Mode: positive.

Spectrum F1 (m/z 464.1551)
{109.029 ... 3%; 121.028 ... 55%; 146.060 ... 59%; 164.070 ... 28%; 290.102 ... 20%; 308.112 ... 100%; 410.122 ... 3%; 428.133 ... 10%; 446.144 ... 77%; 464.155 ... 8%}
Best ion formula, uncertain: C22H26NO10+. Estimated probability 0.78. tR 4.3 min.
Peaks: 464.155: precursor; 446.144: C22H24NO9+ (loss of H2O); 428.133: C22H22NO8+ (loss of 2 H2O); 308.112: C15H18NO6+; 290.102: C15H16NO5+; 164.070: C9H10NO2+; 146.060: C9H8NO+; 121.028: C7H5O2+

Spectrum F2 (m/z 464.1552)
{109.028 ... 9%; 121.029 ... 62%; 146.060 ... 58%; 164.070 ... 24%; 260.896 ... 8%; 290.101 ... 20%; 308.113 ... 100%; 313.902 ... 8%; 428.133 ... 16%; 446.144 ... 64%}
Best ion formula, uncertain: C22H26NO10+. Estimated probability 0.78. tR 4.3 min.
Peaks: 446.144: C22H24NO9+ (loss of H2O); 428.133: C22H22NO8+ (loss of 2 H2O); 308.113: C15H18NO6+; 290.101: C12H18O8+•; 164.070: C9H10NO2+; 146.060: C9H8NO+; 121.029: C7H5O2+; 109.028: C6H5O2+

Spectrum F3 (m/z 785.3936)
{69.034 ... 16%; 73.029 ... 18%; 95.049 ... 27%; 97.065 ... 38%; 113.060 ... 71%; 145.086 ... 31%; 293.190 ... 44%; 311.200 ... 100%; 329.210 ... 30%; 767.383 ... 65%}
C39H61O16+; most likely C39H60O16 as [M+H]+. No structure assigned. Class: Steroids and steroid derivatives. Estimated probability 0.97. tR 4.4 min.
Peaks: 767.383: C39H59O15+ (loss of H2O); 329.210: C21H29O3+; 311.200: C21H27O2+; 293.190: C21H25O+; 145.086: C7H13O3+; 113.060: C6H9O2+; 97.065: C6H9O+; 95.049: C6H7O+; 73.029: C3H5O2+; 69.034: C4H5O+

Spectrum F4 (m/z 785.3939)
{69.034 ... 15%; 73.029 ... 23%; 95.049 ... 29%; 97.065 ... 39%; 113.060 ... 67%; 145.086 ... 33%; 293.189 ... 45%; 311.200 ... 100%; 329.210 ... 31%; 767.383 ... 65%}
C39H61O16+; most likely C39H60O16 as [M+H]+. No structure assigned. Estimated probability 0.97. tR 4.4 min.
Peaks: 767.383: C39H59O15+ (loss of H2O); 329.210: C21H29O3+; 311.200: C21H27O2+; 293.189: C21H25O+; 145.086: C7H13O3+; 113.060: C6H9O2+; 97.065: C6H9O+; 95.049: C6H7O+; 73.029: C3H5O2+; 69.034: C4H5O+

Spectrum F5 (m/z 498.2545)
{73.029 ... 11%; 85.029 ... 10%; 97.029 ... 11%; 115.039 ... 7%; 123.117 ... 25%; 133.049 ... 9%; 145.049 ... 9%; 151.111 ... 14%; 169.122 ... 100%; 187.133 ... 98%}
C21H40NO12+; most likely C21H36O12 as [M+NH4]+. No structure assigned. Estimated probability 0.99. tR 4.4 min.
Peaks: 187.133: C10H19O3+; 169.122: C10H17O2+; 151.111: C10H15O+; 145.049: C6H9O4+; 133.049: C5H9O4+; 123.117: C9H15+; 115.039: C5H7O3+; 97.029: C5H5O2+; 85.029: C4H5O2+; 73.029: C3H5O2+

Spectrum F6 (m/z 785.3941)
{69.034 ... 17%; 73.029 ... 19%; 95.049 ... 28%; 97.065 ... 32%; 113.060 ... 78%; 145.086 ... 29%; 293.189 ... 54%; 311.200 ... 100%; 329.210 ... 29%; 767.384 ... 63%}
C39H61O16+; most likely C39H60O16 as [M+H]+. No structure assigned. Estimated probability 0.97. tR 4.4 min.
Peaks: 767.384: C39H59O15+ (loss of H2O); 329.210: C21H29O3+; 311.200: C21H27O2+; 293.189: C21H25O+; 145.086: C7H13O3+; 113.060: C6H9O2+; 97.065: C6H9O+; 95.049: C6H7O+; 73.029: C3H5O2+; 69.034: C4H5O+

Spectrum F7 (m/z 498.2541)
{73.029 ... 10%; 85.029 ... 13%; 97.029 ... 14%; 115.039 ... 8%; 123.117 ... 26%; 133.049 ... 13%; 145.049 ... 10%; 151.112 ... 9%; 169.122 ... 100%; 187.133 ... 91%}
C21H40NO12+; most likely C21H36O12 as [M+NH4]+. No structure assigned. Estimated probability 0.99. tR 4.4 min.
Peaks: 187.133: C10H19O3+; 169.122: C10H17O2+; 151.112: C10H15O+; 145.049: C6H9O4+; 133.049: C5H9O4+; 123.117: C9H15+; 115.039: C5H7O3+; 97.029: C5H5O2+; 85.029: C4H5O2+; 73.029: C3H5O2+

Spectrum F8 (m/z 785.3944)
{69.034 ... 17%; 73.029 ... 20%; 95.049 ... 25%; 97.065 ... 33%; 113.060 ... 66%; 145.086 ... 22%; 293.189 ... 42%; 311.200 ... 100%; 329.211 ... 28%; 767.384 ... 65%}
C39H61O16+; most likely C39H60O16 as [M+H]+. No structure assigned. Estimated probability 0.96. tR 4.4 min.
Peaks: 767.384: C39H59O15+ (loss of H2O); 329.211: C21H29O3+; 311.200: C21H27O2+; 293.189: C21H25O+; 145.086: C7H13O3+; 113.060: C6H9O2+; 97.065: C6H9O+; 95.049: C6H7O+; 73.029: C3H5O2+; 69.034: C4H5O+

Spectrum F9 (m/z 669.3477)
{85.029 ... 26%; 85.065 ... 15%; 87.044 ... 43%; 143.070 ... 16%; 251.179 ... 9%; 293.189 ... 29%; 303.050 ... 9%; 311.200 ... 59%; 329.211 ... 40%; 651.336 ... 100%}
C34H53O13+; most likely C34H52O13 as [M+H]+. No structure assigned. Estimated probability 0.91. tR 4.5 min.
Peaks: 651.336: C34H51O12+ (loss of H2O); 329.211: C21H29O3+; 311.200: C21H27O2+; 303.050: C15H11O7+; 251.179: C19H23+; 143.070: C7H11O3+; 87.044: C4H7O2+; 85.065: C5H9O+; 85.029: C4H5O2+

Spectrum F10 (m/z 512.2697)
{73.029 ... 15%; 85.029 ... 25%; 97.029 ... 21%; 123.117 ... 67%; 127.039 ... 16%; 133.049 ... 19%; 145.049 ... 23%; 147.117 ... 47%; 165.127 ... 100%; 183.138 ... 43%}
C22H42NO12+; most likely C22H38O12 as [M+NH4]+. No structure assigned. Estimated probability 0.98. tR 4.5 min.
Peaks: 183.138: C11H19O2+; 165.127: C11H17O+; 147.117: C11H15+; 145.049: C6H9O4+; 133.049: C5H9O4+; 127.039: C6H7O3+; 123.117: C9H15+; 97.029: C5H5O2+; 85.029: C4H5O2+; 73.029: C3H5O2+

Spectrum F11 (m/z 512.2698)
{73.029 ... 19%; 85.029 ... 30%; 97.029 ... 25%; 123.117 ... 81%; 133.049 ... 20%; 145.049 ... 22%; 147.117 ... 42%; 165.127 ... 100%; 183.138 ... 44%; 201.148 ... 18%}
C22H42NO12+; most likely C22H38O12 as [M+NH4]+. No structure assigned. Estimated probability 0.98. tR 4.6 min.
Peaks: 201.148: C11H21O3+; 183.138: C11H19O2+; 165.127: C11H17O+; 147.117: C11H15+; 145.049: C6H9O4+; 133.049: C5H9O4+; 123.117: C9H15+; 97.029: C5H5O2+; 85.029: C4H5O2+; 73.029: C3H5O2+

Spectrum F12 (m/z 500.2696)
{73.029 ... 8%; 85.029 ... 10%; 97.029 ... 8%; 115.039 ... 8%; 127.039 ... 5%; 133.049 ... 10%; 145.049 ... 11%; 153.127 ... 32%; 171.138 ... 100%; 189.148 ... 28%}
C21H42NO12+; most likely C21H38O12 as [M+NH4]+. No structure assigned. Estimated probability 0.98. tR 4.6 min.
Peaks: 189.148: C10H21O3+; 171.138: C10H19O2+; 153.127: C10H17O+; 145.049: C6H9O4+; 133.049: C5H9O4+; 127.039: C6H7O3+; 115.039: C5H7O3+; 97.029: C5H5O2+; 85.029: C4H5O2+; 73.029: C3H5O2+

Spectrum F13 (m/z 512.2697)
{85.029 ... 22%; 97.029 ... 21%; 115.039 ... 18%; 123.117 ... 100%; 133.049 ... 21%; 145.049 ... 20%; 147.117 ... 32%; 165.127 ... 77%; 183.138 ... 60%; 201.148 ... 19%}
C22H42NO12+; most likely C22H38O12 as [M+NH4]+. No structure assigned. Estimated probability 0.98. tR 4.6 min.
Peaks: 201.148: C11H21O3+; 183.138: C11H19O2+; 165.127: C11H17O+; 147.117: C11H15+; 145.049: C6H9O4+; 133.049: C5H9O4+; 123.117: C9H15+; 115.039: C5H7O3+; 97.029: C5H5O2+; 85.029: C4H5O2+

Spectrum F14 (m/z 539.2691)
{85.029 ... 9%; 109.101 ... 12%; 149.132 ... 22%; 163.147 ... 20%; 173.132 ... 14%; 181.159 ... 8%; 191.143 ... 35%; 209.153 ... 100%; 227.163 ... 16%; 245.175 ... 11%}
The ion is C24H43O13+. Estimated probability 0.99. tR 4.6 min.
Peaks: 245.175: C13H25O4+; 209.153: C13H21O2+; 191.143: C13H19O+; 181.159: C12H21O+; 173.132: C13H17+; 163.147: C12H19+; 149.132: C11H17+; 109.101: C8H13+; 85.029: C4H5O2+

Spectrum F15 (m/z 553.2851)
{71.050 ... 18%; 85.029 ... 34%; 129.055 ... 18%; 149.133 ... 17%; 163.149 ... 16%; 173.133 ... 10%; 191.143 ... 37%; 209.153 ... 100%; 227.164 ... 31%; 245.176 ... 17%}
C25H45O13+; most likely C25H44O13 as [M+H]+. No structure assigned. Estimated probability 0.93. tR 4.6 min.
Peaks: 245.176: C13H25O4+; 227.164: C13H23O3+; 209.153: C13H21O2+; 191.143: C13H19O+; 173.133: C13H17+; 163.149: C12H19+; 149.133: C11H17+; 129.055: C6H9O3+; 85.029: C4H5O2+; 71.050: C4H7O+

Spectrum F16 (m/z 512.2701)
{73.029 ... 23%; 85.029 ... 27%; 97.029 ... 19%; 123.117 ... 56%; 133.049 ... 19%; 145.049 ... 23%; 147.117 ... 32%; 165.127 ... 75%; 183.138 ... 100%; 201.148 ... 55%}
C22H42NO12+; most likely C22H38O12 as [M+NH4]+. No structure assigned. Estimated probability 0.97. tR 4.6 min.
Peaks: 201.148: C11H21O3+; 183.138: C11H19O2+; 165.127: C11H17O+; 147.117: C11H15+; 145.049: C6H9O4+; 133.049: C5H9O4+; 123.117: C9H15+; 97.029: C5H5O2+; 85.029: C4H5O2+; 73.029: C3H5O2+

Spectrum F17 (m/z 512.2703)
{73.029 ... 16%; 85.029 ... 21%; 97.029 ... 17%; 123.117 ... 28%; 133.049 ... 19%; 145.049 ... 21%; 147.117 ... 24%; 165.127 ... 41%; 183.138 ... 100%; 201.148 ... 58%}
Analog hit: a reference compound | CC1CCC2(O1)C(C)(C)CC(OC1OC(COC3OCC(O)(CO)C3O)C(O)C(O)C1O)CC2(C)O | [M+NH4]+ | delta -28.0313 | -C2H4. So [M+NH4]+ of C22H38O12. The scaffold is a hypothesis. tR 4.7 min.
Peaks: 201.148: C11H21O3+; 183.138: C11H19O2+; 165.127: C11H17O+; 147.117: C11H15+; 145.049: C6H9O4+; 133.049: C5H9O4+; 123.117: C9H15+; 97.029: C5H5O2+; 85.029: C4H5O2+; 73.029: C3H5O2+

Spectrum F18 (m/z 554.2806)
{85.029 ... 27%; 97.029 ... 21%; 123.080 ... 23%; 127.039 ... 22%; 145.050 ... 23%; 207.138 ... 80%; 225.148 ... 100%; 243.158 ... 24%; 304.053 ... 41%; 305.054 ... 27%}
C24H44NO13+; most likely C24H40O13 as [M+NH4]+. No structure assigned. Estimated probability 0.99. tR 4.7 min.
Peaks: 243.158: C13H23O4+; 225.148: C13H21O3+; 207.138: C13H19O2+; 145.050: C6H9O4+; 127.039: C6H7O3+; 123.080: C8H11O+; 97.029: C5H5O2+; 85.029: C4H5O2+

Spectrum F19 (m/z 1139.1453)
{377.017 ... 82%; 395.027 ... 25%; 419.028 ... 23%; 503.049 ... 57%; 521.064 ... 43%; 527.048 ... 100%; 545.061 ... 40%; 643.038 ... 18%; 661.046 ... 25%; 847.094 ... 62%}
No annotation. tR 4.7 min.

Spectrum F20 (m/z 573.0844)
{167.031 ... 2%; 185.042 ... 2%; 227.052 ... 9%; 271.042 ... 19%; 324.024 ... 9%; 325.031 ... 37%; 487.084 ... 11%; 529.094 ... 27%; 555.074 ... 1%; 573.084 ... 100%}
Level 3: C24H22O15 | [M+Na]+ | Quercetin 3-O-malonylglucoside or isomer | O=C(O)CC(=O)OCC1OC(Oc2c(-c3ccc(O)c(O)c3)oc3cc(O)cc(O)c3c2=O)C(O)C(O)C1O. tR 4.7 min.
Peaks: 573.084: precursor; 555.074: C24H20NaO14+ (loss of H2O); 529.094: C23H22NaO13+ (loss of CO2); 487.084: C21H20NaO12+ (loss of C3H2O3); 325.031: C15H10NaO7+; 324.024: C15H9NaO7+•; 271.042: C9H12NaO8+; 227.052: C8H12NaO6+; 185.042: C6H10NaO5+; 167.031: C6H8NaO4+

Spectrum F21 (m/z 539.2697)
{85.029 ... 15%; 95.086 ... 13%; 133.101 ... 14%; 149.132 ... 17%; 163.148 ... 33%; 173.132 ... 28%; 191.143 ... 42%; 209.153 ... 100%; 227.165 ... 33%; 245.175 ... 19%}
C24H43O13+; most likely C24H42O13 as [M+H]+. No structure assigned. Estimated probability 0.94. tR 4.7 min.
Peaks: 245.175: C13H25O4+; 227.165: C13H23O3+; 209.153: C13H21O2+; 191.143: C13H19O+; 173.132: C13H17+; 163.148: C12H19+; 149.132: C11H17+; 133.101: C10H13+; 95.086: C7H11+; 85.029: C4H5O2+

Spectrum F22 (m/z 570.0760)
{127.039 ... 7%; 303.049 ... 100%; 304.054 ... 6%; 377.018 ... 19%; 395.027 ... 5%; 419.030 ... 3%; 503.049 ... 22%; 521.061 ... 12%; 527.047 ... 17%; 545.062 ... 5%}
Not annotated. tR 4.7 min.

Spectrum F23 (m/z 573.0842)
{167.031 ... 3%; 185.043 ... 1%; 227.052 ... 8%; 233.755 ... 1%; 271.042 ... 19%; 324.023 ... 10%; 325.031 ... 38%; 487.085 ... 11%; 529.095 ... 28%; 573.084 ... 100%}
Level 3: C24H22O15 | [M+Na]+ | Quercetin 3-O-malonylglucoside or isomer | O=C(O)CC(=O)OCC1OC(Oc2c(-c3ccc(O)c(O)c3)oc3cc(O)cc(O)c3c2=O)C(O)C(O)C1O. tR 4.7 min.
Peaks: 573.084: precursor; 529.095: C23H22NaO13+ (loss of CO2); 487.085: C21H20NaO12+ (loss of C3H2O3); 325.031: C15H10NaO7+; 324.023: C15H9NaO7+•; 271.042: C9H12NaO8+; 227.052: C8H12NaO6+; 185.043: C6H10NaO5+; 167.031: C6H8NaO4+

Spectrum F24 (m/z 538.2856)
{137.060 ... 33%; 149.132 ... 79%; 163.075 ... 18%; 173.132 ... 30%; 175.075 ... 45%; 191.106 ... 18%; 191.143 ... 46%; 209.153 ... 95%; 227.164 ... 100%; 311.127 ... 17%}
C24H44NO12+; most likely C24H40O12 as [M+NH4]+. No structure assigned. Estimated probability 0.95. tR 4.7 min.
Peaks: 227.164: C13H23O3+; 209.153: C13H21O2+; 191.143: C13H19O+; 191.106: C12H15O2+; 175.075: C11H11O2+; 173.132: C13H17+; 163.075: C10H11O2+; 149.132: C11H17+; 137.060: C8H9O2+

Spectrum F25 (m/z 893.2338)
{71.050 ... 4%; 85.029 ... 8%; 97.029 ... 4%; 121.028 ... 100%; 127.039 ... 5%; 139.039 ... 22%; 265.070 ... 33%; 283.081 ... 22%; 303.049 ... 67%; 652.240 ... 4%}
C40H45O23+; most likely C40H44O23 as [M+H]+. No structure assigned. Class: Flavonoids. Estimated probability 0.98. tR 4.7 min.
Candidates for C40H44O23 [M+H]+, with the chance of each: CC1OC(Oc2cc(O)c3c(=O)c(OC4OC(CO)C(O)C(O)C4OC4OC(COC(=O)c5ccc(O)cc5)C(O)C(O)C4O)c(-c4ccc(O)c(O)c4)oc3c2)C(O)C(O)C1O (in silico), p=7%; CC1OC(OCC2OC(Oc3c(-c4ccc(O)c(O)c4)oc4cc(O)cc(O)c4c3=O)C(OC3OC(COC(=O)c4ccc(O)cc4)C(O)C(O)C3O)C(O)C2O)C(O)C(O)C1O (in silico), p=6%; CC1OC(OCC2OC(Oc3cc4c(=O)cc(OC5OC(COC(=O)c6ccc(O)cc6)C(O)C(O)C5O)cc-4oc3-c3cc(O)c(O)c(O)c3)C(O)C(O)C2O)C(O)C(O)C1O, p=5%; not listed, p=82%
Peaks: 303.049: C15H11O7+; 283.081: C13H15O7+; 265.070: C13H13O6+; 139.039: C7H7O3+; 127.039: C6H7O3+; 121.028: C7H5O2+; 85.029: C4H5O2+

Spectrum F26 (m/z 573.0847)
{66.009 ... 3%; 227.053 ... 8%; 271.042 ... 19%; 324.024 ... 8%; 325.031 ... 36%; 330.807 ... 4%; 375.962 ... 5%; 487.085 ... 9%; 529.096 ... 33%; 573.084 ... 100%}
Formula C24H22O15, ion [M+Na]+. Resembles Quercetin 3-O-malonylglucoside (O=C(O)CC(=O)OCC1OC(Oc2c(-c3ccc(O)c(O)c3)oc3cc(O)cc(O)c3c2=O)C(O)C(O)C1O) but not peak for peak; possibly an isomer. tR 4.7 min.
Peaks: 573.084: precursor; 529.096: C23H22NaO13+ (loss of CO2); 487.085: C21H20NaO12+ (loss of C3H2O3); 325.031: C15H10NaO7+; 324.024: C15H9NaO7+•; 271.042: C9H12NaO8+; 227.053: C8H12NaO6+

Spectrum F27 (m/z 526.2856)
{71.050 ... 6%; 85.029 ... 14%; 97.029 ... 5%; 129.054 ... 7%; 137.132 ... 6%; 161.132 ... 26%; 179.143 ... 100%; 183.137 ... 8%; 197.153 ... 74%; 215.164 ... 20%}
C23H44NO12+; most likely C23H40O12 as [M+NH4]+. No structure assigned. Class: Fatty Acyls. Estimated probability 0.96. tR 4.7 min.
Peaks: 215.164: C12H23O3+; 197.153: C12H21O2+; 183.137: C11H19O2+; 179.143: C12H19O+; 161.132: C12H17+; 137.132: C10H17+; 129.054: C6H9O3+; 97.029: C5H5O2+; 85.029: C4H5O2+; 71.050: C4H7O+

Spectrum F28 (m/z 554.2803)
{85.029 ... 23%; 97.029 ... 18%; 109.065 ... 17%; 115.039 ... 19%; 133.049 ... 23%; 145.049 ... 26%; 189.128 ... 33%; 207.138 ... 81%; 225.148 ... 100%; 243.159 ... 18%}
C24H44NO13+; most likely C24H40O13 as [M+NH4]+. No structure assigned. Estimated probability 0.95. tR 4.7 min.
Peaks: 243.159: C13H23O4+; 225.148: C13H21O3+; 207.138: C13H19O2+; 189.128: C13H17O+; 145.049: C6H9O4+; 133.049: C5H9O4+; 115.039: C5H7O3+; 109.065: C7H9O+; 97.029: C5H5O2+; 85.029: C4H5O2+

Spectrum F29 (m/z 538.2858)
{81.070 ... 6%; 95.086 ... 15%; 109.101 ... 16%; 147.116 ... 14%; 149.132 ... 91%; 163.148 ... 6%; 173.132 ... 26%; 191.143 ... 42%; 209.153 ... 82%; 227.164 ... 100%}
C24H44NO12+; most likely C24H40O12 as [M+NH4]+. No structure assigned. Estimated probability 0.99. tR 4.8 min.
Peaks: 227.164: C13H23O3+; 209.153: C13H21O2+; 191.143: C13H19O+; 173.132: C13H17+; 163.148: C12H19+; 149.132: C11H17+; 147.116: C11H15+; 109.101: C8H13+; 95.086: C7H11+; 81.070: C6H9+

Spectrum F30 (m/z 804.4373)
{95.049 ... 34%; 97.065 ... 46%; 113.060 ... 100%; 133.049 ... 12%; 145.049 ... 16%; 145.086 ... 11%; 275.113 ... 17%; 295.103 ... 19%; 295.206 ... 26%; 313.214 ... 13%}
C39H66NO16+; most likely C39H62O16 as [M+NH4]+. No structure assigned. Estimated probability 0.98. tR 4.8 min.
Peaks: 295.206: C21H27O+; 295.103: C11H19O9+; 275.113: C12H19O7+; 145.086: C7H13O3+; 145.049: C6H9O4+; 133.049: C5H9O4+; 113.060: C6H9O2+; 97.065: C6H9O+; 95.049: C6H7O+

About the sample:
Organism: Stapelia
Acquired on: Orbitrap Fusion
Setting: botanical garden, adult live plants
Material: flower
Dataset: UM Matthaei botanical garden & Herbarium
